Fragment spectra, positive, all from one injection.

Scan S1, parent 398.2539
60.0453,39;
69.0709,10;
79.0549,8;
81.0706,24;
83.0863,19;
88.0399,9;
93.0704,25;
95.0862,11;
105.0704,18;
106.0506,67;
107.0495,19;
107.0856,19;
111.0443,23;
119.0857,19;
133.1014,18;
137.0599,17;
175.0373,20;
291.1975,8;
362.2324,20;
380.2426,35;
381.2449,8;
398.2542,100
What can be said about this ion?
The ion is C21H36NO6+. Retention time: 12.3 min.
Annotated peaks: 60.0453 C2H6NO+ | 69.0709 C5H9+ | 79.0549 C6H7+ | 81.0706 C6H9+ | 83.0863 C6H11+ | 88.0399 C3H6NO2+ | 93.0704 C7H9+ | 95.0862 C7H11+ | 105.0704 C8H9+ | 106.0506 C3H8NO3+ | 107.0495 C7H7O+ | 107.0856 C8H11+ | 111.0443 C6H7O2+ | 119.0857 C9H11+ | 133.1014 C10H13+ | 137.0599 C8H9O2+ | 291.1975 C18H27O3+ (loss of C3H9NO3) | 398.2542 C21H36NO6+ (precursor)

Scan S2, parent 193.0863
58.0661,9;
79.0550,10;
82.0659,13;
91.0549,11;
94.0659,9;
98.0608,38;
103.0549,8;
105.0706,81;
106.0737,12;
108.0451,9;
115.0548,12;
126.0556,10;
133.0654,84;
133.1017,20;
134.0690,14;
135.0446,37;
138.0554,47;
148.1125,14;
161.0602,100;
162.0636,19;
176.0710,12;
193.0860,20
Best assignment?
The ion is C11H13O3+. Retention time: 12.3 min.
Annotated peaks: 79.0550 C6H7+ (loss of C5H6O3) | 91.0549 C7H7+ (loss of C4H6O3) | 103.0549 C8H7+ (loss of C3H6O3) | 105.0706 C8H9+ (loss of C3H4O3) | 115.0548 C9H7+ (loss of C2H6O3) | 133.0654 C9H9O+ (loss of C2H4O2) | 135.0446 C8H7O2+ (loss of C3H6O) | 161.0602 C10H9O2+ (loss of CH4O) | 193.0860 C11H13O3+ (precursor)

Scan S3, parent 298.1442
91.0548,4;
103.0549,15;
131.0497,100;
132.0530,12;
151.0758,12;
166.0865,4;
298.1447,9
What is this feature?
The ion is C18H20NO3+. Retention time: 12.3 min.
Annotated peaks: 91.0548 C7H7+ | 103.0549 C8H7+ (loss of C10H13NO3) | 131.0497 C9H7O+ (loss of C9H13NO2) | 151.0758 C9H11O2+ (loss of C9H9NO) | 166.0865 C9H12NO2+ (loss of C9H8O) | 298.1447 C18H20NO3+ (precursor)

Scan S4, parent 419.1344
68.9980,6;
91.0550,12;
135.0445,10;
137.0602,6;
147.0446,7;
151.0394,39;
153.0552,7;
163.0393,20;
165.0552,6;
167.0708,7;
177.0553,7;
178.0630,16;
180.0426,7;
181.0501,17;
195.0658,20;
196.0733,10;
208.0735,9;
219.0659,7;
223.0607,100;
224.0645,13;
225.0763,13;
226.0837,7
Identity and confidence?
The ion is C21H23O9+. Retention time: 12.3 min.
Annotated peaks: 68.9980 C3HO2+ | 91.0550 C7H7+ | 135.0445 C8H7O2+ | 137.0602 C8H9O2+ | 147.0446 C9H7O2+ | 151.0394 C8H7O3+ | 153.0552 C8H9O3+ | 163.0393 C9H7O3+ | 165.0552 C9H9O3+ | 167.0708 C9H11O3+ | 177.0553 C10H9O3+ | 178.0630 C10H10O3+• | 181.0501 C9H9O4+ | 195.0658 C10H11O4+ | 196.0733 C10H12O4+• | 219.0659 C12H11O4+ | 223.0607 C11H11O5+ (loss of C10H12O4) | 225.0763 C11H13O5+ (loss of C10H10O4)

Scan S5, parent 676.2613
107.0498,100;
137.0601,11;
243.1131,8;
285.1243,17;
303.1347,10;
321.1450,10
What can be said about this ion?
No confident match or formula. Retention time: 12.3 min.

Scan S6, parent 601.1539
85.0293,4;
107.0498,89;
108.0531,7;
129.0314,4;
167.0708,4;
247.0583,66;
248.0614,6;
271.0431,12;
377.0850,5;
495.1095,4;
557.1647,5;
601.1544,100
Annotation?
Likely formula C27H30O14 ([M+Na]+, ion C27H30NaO14+). Retention time: 12.3 min.
Annotated peaks: 85.0293 C4H5O2+ | 107.0498 C7H7O+ | 129.0314 C7H6NaO+ | 167.0708 C9H11O3+ | 247.0583 C11H12NaO5+ | 271.0431 C9H12NaO8+ | 557.1647 C26H30NaO12+ (loss of CO2) | 601.1544 C27H30NaO14+ (precursor)

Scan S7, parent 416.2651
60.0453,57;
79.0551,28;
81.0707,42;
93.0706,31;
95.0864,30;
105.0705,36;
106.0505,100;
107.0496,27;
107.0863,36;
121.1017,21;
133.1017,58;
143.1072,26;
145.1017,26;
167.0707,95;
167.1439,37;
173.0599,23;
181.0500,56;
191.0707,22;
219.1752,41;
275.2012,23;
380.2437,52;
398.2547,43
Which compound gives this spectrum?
Likely formula C21H37NO7 ([M+H]+, ion C21H38NO7+). Retention time: 12.4 min.
Annotated peaks: 60.0453 C2H6NO+ | 79.0551 C6H7+ | 81.0707 C6H9+ | 93.0706 C7H9+ | 95.0864 C7H11+ | 105.0705 C8H9+ | 106.0505 C3H8NO3+ | 107.0496 C7H7O+ | 107.0863 C8H11+ | 121.1017 C9H13+ | 133.1017 C10H13+ | 143.1072 C8H15O2+ | 145.1017 C11H13+ | 167.0707 C9H11O3+ | 167.1439 C11H19O+ | 173.0599 C11H9O2+ | 181.0500 C9H9O4+ | 191.0707 C11H11O3+ | 219.1752 C15H23O+ (loss of C6H15NO6) | 275.2012 C18H27O2+ (loss of C3H11NO5) | 398.2547 C21H36NO6+ (loss of H2O)

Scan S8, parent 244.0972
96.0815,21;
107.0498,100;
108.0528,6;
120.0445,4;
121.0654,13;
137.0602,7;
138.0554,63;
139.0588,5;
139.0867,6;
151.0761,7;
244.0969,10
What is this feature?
Likely formula C14H13NO3 ([M+H]+, ion C14H14NO3+). Retention time: 12.4 min.
Annotated peaks: 96.0815 C6H10N+ (loss of C8H4O3) | 107.0498 C7H7O+ (loss of C7H7NO2) | 120.0445 C7H6NO+ (loss of C7H8O2) | 121.0654 C8H9O+ (loss of C6H5NO2) | 137.0602 C8H9O2+ (loss of C6H5NO) | 138.0554 C7H8NO2+ (loss of C7H6O) | 151.0761 C9H11O2+ (loss of C5H3NO) | 244.0969 C14H14NO3+ (precursor)
Chance of each structure for C14H13NO3 [M+H]+: 0.05 (4-hydroxyphenyl)methyl 4-aminobenzoate, Nc1ccc(C(=O)OCc2ccc(O)cc2)cc1 | 0.04 4-[(2-hydroxyphenyl)methylamino]benzoic acid, O=C(O)c1ccc(NCc2ccccc2O)cc1 | 0.04 4-[(4-hydroxyphenyl)methylamino]benzoic acid, O=C(O)c1ccc(NCc2ccc(O)cc2)cc1 | 0.87 other

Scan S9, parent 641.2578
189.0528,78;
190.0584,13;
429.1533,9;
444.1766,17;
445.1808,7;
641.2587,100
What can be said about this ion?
Likely formula C32H42O12 ([M+Na]+, ion C32H42NaO12+). Retention time: 12.3 min.
Annotated peaks: 189.0528 C9H10NaO3+ | 429.1533 C21H26NaO8+ | 444.1766 C22H29NaO8+• | 641.2587 C32H42NaO12+ (precursor)
Chance of each structure for C32H42O12 [M+Na]+: 0.19 COc1cc(C(O)C(CO)Oc2c(OC)cc(CC(CO)C(CO)Cc3cc(OC)c(O)c(OC)c3)cc2OC)ccc1O (in silico) | 0.81 other

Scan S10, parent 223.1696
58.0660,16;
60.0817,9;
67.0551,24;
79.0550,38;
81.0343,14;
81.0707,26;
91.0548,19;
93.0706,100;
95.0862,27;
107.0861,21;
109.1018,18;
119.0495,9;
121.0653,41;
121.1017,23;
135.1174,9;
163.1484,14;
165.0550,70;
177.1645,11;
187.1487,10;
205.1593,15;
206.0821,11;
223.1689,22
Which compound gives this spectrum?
The ion is C14H23O2+. Retention time: 12.4 min.
Annotated peaks: 67.0551 C5H7+ (loss of C9H16O2) | 79.0550 C6H7+ (loss of C8H16O2) | 81.0343 C5H5O+ (loss of C9H18O) | 81.0707 C6H9+ (loss of C8H14O2) | 91.0548 C7H7+ (loss of C7H16O2) | 93.0706 C7H9+ (loss of C7H14O2) | 95.0862 C7H11+ (loss of C7H12O2) | 107.0861 C8H11+ (loss of C6H12O2) | 109.1018 C8H13+ (loss of C6H10O2) | 119.0495 C8H7O+ (loss of C6H16O) | 121.0653 C8H9O+ (loss of C6H14O) | 121.1017 C9H13+ (loss of C5H10O2) | 135.1174 C10H15+ (loss of C4H8O2) | 163.1484 C12H19+ (loss of C2H4O2) | 177.1645 C13H21+ (loss of CH2O2) | 187.1487 C14H19+ (loss of 2 H2O) | 205.1593 C14H21O+ (loss of H2O) | 223.1689 C14H23O2+ (precursor)

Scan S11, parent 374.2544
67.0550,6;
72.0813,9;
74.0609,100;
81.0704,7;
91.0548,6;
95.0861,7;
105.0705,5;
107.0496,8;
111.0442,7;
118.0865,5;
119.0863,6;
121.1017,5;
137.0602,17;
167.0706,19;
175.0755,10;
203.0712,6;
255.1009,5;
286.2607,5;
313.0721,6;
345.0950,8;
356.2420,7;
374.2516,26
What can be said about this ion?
Tentative composition C19H36NO6+. Retention time: 12.3 min.
Annotated peaks: 67.0550 C5H7+ | 72.0813 C4H10N+ | 74.0609 C3H8NO+ | 81.0704 C6H9+ | 91.0548 C7H7+ | 95.0861 C7H11+ | 105.0705 C8H9+ | 107.0496 C7H7O+ | 111.0442 C6H7O2+ | 118.0865 C5H12NO2+ | 119.0863 C9H11+ | 121.1017 C9H13+ | 137.0602 C8H9O2+ | 167.0706 C9H11O3+ | 175.0755 C11H11O2+ (loss of C8H25NO4) | 203.0712 C12H11O3+ (loss of C7H25NO3) | 374.2516 C19H36NO6+ (precursor)

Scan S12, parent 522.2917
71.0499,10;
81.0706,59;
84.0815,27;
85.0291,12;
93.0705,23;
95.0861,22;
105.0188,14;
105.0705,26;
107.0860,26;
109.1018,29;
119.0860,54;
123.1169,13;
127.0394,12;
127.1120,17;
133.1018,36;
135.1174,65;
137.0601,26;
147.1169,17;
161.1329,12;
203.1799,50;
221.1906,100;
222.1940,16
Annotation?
The ion is C24H44NO11+. Retention time: 12.4 min.
Annotated peaks: 71.0499 C4H7O+ | 81.0706 C6H9+ | 85.0291 C4H5O2+ | 93.0705 C7H9+ | 95.0861 C7H11+ | 105.0188 C3H5O4+ | 105.0705 C8H9+ | 107.0860 C8H11+ | 109.1018 C8H13+ | 119.0860 C9H11+ | 123.1169 C9H15+ | 127.0394 C6H7O3+ | 127.1120 C8H15O+ | 133.1018 C10H13+ | 135.1174 C10H15+ | 137.0601 C8H9O2+ | 147.1169 C11H15+ | 161.1329 C12H17+ | 203.1799 C15H23+ | 221.1906 C15H25O+

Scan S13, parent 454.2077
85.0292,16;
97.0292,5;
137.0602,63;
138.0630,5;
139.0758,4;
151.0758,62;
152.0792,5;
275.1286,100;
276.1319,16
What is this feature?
Likely formula C22H28O9 ([M+NH4]+, ion C22H32NO9+). Retention time: 12.2 min.
Annotated peaks: 85.0292 C4H5O2+ | 97.0292 C5H5O2+ | 137.0602 C8H9O2+ | 139.0758 C8H11O2+ | 151.0758 C9H11O2+ | 275.1286 C16H19O4+ (loss of C6H13NO5)
Chance of each structure for C22H28O9 [M+NH4]+: 0.09 COc1cc(O)cc(CCc2cc(OC)cc(OC3OC(CO)C(O)C(O)C3O)c2)c1 | 0.04 COc1cc(CCc2cccc(O)c2OC)cc(OC2OC(CO)C(O)C(O)C2O)c1 (in silico) | 0.87 other

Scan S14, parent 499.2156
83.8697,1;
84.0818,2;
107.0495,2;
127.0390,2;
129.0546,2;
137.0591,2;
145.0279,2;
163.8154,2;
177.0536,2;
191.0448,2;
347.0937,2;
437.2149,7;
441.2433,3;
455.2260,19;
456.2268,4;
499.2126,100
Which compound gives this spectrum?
Unassigned. Retention time: 12.4 min.

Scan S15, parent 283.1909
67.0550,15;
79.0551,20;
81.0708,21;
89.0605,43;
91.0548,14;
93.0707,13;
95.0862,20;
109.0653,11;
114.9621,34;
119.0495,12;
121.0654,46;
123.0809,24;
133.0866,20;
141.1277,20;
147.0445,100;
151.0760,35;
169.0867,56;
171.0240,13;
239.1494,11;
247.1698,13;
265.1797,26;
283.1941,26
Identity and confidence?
Likely formula C16H26O4 ([M+H]+, ion C16H27O4+). Retention time: 12.5 min.
Annotated peaks: 67.0550 C5H7+ | 79.0551 C6H7+ | 81.0708 C6H9+ | 91.0548 C7H7+ (loss of C9H20O4) | 93.0707 C7H9+ (loss of C9H18O4) | 95.0862 C7H11+ (loss of C9H16O4) | 109.0653 C7H9O+ (loss of C9H18O3) | 119.0495 C8H7O+ (loss of C8H20O3) | 121.0654 C8H9O+ (loss of C8H18O3) | 123.0809 C8H11O+ (loss of C8H16O3) | 141.1277 C9H17O+ (loss of C7H10O3) | 147.0445 C9H7O2+ (loss of C7H20O2) | 151.0760 C9H11O2+ (loss of C7H16O2) | 169.0867 C9H13O3+ (loss of C7H14O) | 247.1698 C16H23O2+ (loss of 2 H2O) | 283.1941 C16H27O4+ (precursor)

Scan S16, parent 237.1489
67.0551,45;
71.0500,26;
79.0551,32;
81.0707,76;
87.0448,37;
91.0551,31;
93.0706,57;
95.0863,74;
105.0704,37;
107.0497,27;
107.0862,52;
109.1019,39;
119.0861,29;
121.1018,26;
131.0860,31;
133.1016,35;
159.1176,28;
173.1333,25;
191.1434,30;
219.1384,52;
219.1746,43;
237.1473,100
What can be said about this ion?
Unknown. Retention time: 12.3 min.

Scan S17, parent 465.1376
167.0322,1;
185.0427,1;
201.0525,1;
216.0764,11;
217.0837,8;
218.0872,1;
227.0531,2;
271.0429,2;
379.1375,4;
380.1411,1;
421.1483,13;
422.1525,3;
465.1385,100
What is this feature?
Likely formula C20H26O11 ([M+Na]+, ion C20H26NaO11+). Retention time: 12.4 min.
Annotated peaks: 167.0322 C6H8NaO4+ | 185.0427 C6H10NaO5+ | 201.0525 C10H10NaO3+ | 216.0764 C11H13NaO3+• | 227.0531 C8H12NaO6+ | 379.1375 C17H24NaO8+ (loss of C3H2O3) | 421.1483 C19H26NaO9+ (loss of CO2) | 465.1385 C20H26NaO11+ (precursor)
Chance of each structure for C20H26O11 [M+Na]+: 0.18 CC=Cc1cc(OC)c(OC2OC(COC(=O)CC(=O)O)C(O)C(O)C2O)c(OC)c1 (in silico) | 0.82 other

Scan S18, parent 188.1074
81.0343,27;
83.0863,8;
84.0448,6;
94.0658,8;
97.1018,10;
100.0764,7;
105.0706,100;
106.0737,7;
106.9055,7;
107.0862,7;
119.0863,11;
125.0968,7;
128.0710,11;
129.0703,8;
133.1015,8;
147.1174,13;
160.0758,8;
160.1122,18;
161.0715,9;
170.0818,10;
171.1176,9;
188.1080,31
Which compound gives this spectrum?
The ion is C12H14NO+. Retention time: 12.3 min.
Annotated peaks: 81.0343 C5H5O+ (loss of C7H9N) | 83.0863 C6H11+ (loss of C6H3NO) | 84.0448 C4H6NO+ (loss of C8H8) | 94.0658 C6H8N+ (loss of C6H6O) | 100.0764 C5H10NO+ (loss of C7H4) | 105.0706 C8H9+ (loss of C4H5NO) | 107.0862 C8H11+ (loss of C4H3NO) | 119.0863 C9H11+ (loss of C3H3NO) | 129.0703 C10H9+ (loss of C2H5NO) | 133.1015 C10H13+ (loss of C2HNO) | 160.0758 C10H10NO+ (loss of C2H4) | 160.1122 C11H14N+ (loss of CO) | 188.1080 C12H14NO+ (precursor)

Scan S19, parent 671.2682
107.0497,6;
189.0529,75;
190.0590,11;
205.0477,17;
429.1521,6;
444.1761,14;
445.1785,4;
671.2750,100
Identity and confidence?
Likely formula C33H44O13 ([M+Na]+, ion C33H44NaO13+). Retention time: 12.2 min.
Annotated peaks: 107.0497 C7H7O+ | 189.0529 C9H10NaO3+ | 205.0477 C9H10NaO4+ | 671.2750 C33H44NaO13+ (precursor)

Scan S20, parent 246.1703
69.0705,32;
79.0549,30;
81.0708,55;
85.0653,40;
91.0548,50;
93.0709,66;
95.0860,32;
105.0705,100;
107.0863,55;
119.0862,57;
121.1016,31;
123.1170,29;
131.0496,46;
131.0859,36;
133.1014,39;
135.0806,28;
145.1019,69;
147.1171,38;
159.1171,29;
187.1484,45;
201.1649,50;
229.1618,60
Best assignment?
The ion is C12H24NO4+. Retention time: 12.2 min.
Annotated peaks: 69.0705 C5H9+ (loss of C7H15NO4) | 79.0549 C6H7+ (loss of C6H17NO4) | 81.0708 C6H9+ (loss of C6H15NO4) | 85.0653 C5H9O+ (loss of C7H15NO3) | 91.0548 C7H7+ (loss of C5H17NO4) | 93.0709 C7H9+ (loss of C5H15NO4) | 95.0860 C7H11+ (loss of C5H13NO4) | 105.0705 C8H9+ (loss of C4H15NO4) | 107.0863 C8H11+ (loss of C4H13NO4) | 119.0862 C9H11+ (loss of C3H13NO4) | 121.1016 C9H13+ (loss of C3H11NO4) | 123.1170 C9H15+ (loss of C3H9NO4) | 131.0496 C9H7O+ (loss of C3H17NO3) | 131.0859 C10H11+ (loss of C2H13NO4) | 133.1014 C10H13+ (loss of C2H11NO4) | 135.0806 C9H11O+ (loss of C3H13NO3) | 145.1019 C11H13+ (loss of CH11NO4) | 147.1171 C11H15+ (loss of CH9NO4)

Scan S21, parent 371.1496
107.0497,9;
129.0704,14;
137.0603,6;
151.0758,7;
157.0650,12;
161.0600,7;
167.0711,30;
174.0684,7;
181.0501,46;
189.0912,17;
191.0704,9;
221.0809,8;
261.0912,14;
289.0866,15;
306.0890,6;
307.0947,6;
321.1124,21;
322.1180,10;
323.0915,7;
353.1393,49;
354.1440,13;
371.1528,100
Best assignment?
The ion is C21H23O6+. Retention time: 12.4 min.
Annotated peaks: 107.0497 C7H7O+ | 129.0704 C10H9+ | 137.0603 C8H9O2+ | 151.0758 C9H11O2+ | 157.0650 C11H9O+ | 161.0600 C10H9O2+ | 167.0711 C9H11O3+ | 174.0684 C11H10O2+• | 181.0501 C9H9O4+ (loss of C12H14O2) | 189.0912 C12H13O2+ (loss of C9H10O4) | 191.0704 C11H11O3+ (loss of C10H12O3) | 289.0866 C19H13O3+ (loss of C2H10O3) | 353.1393 C21H21O5+ (loss of H2O) | 371.1528 C21H23O6+ (precursor)

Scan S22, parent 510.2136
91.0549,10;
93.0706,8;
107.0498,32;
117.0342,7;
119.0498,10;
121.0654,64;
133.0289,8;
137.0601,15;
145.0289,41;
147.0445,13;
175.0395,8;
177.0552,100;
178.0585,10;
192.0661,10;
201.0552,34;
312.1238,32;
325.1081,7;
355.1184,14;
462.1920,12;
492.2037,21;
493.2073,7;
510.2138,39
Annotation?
The ion is C28H32NO8+. Retention time: 12.3 min.
Annotated peaks: 91.0549 C7H7+ | 93.0706 C7H9+ | 107.0498 C7H7O+ | 117.0342 C8H5O+ | 119.0498 C8H7O+ | 121.0654 C8H9O+ | 133.0289 C8H5O2+ | 137.0601 C8H9O2+ | 145.0289 C9H5O2+ | 147.0445 C9H7O2+ | 175.0395 C10H7O3+ | 177.0552 C10H9O3+ | 192.0661 C10H10NO3+ | 201.0552 C12H9O3+ | 312.1238 C18H18NO4+ (loss of C10H14O4) | 325.1081 C19H17O5+ (loss of C9H15NO3) | 492.2037 C28H30NO7+ (loss of H2O) | 510.2138 C28H32NO8+ (precursor)

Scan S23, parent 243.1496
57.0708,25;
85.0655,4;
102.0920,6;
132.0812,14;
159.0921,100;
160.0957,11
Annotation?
The ion is C15H19N2O+. Retention time: 12.3 min.
Annotated peaks: 57.0708 C4H9+ (loss of C11H10N2O) | 85.0655 C5H9O+ (loss of C10H10N2) | 102.0920 C5H12NO+ (loss of C10H7N) | 132.0812 C9H10N+ (loss of C6H9NO) | 159.0921 C10H11N2+ (loss of C5H8O)

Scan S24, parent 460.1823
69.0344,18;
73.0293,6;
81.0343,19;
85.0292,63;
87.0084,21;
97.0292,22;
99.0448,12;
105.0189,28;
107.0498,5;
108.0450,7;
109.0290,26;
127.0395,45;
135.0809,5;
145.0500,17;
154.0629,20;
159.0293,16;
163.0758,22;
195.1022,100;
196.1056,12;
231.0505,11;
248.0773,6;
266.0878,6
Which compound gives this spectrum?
Likely formula C20H26O11 ([M+NH4]+, ion C20H30NO11+). Retention time: 12.5 min.
Annotated peaks: 69.0344 C4H5O+ | 73.0293 C3H5O2+ | 81.0343 C5H5O+ | 85.0292 C4H5O2+ | 87.0084 C3H3O3+ | 97.0292 C5H5O2+ | 99.0448 C5H7O2+ | 105.0189 C3H5O4+ | 107.0498 C7H7O+ | 109.0290 C6H5O2+ | 127.0395 C6H7O3+ | 135.0809 C9H11O+ | 145.0500 C6H9O4+ | 154.0629 C8H10O3+• | 159.0293 C6H7O5+ | 163.0758 C10H11O2+ | 195.1022 C11H15O3+ | 231.0505 C9H11O7+ | 248.0773 C9H14NO7+ | 266.0878 C9H16NO8+ (loss of C11H14O3)
Chance of each structure for C20H26O11 [M+NH4]+: 0.11 C=CCc1cc(OC)c(OC2OC(COC(=O)CC(=O)O)C(O)C(O)C2O)c(OC)c1 (in silico) | 0.89 other

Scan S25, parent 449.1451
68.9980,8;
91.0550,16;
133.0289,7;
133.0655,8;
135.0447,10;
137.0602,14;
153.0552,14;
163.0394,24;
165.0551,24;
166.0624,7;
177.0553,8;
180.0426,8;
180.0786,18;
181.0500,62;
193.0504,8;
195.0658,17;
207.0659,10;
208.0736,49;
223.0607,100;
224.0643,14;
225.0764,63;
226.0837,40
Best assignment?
The ion is C22H25O10+. Retention time: 12.3 min.
Annotated peaks: 68.9980 C3HO2+ | 91.0550 C7H7+ | 133.0289 C8H5O2+ | 133.0655 C9H9O+ | 135.0447 C8H7O2+ | 137.0602 C8H9O2+ | 153.0552 C8H9O3+ | 163.0394 C9H7O3+ | 165.0551 C9H9O3+ | 177.0553 C10H9O3+ | 180.0786 C10H12O3+• | 181.0500 C9H9O4+ | 193.0504 C10H9O4+ | 195.0658 C10H11O4+ | 207.0659 C11H11O4+ | 208.0736 C11H12O4+• | 223.0607 C11H11O5+ | 225.0764 C11H13O5+

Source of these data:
Sample origin: Cyrtopodium glutiniferum
MS platform: Q Exactive Plus
Preparation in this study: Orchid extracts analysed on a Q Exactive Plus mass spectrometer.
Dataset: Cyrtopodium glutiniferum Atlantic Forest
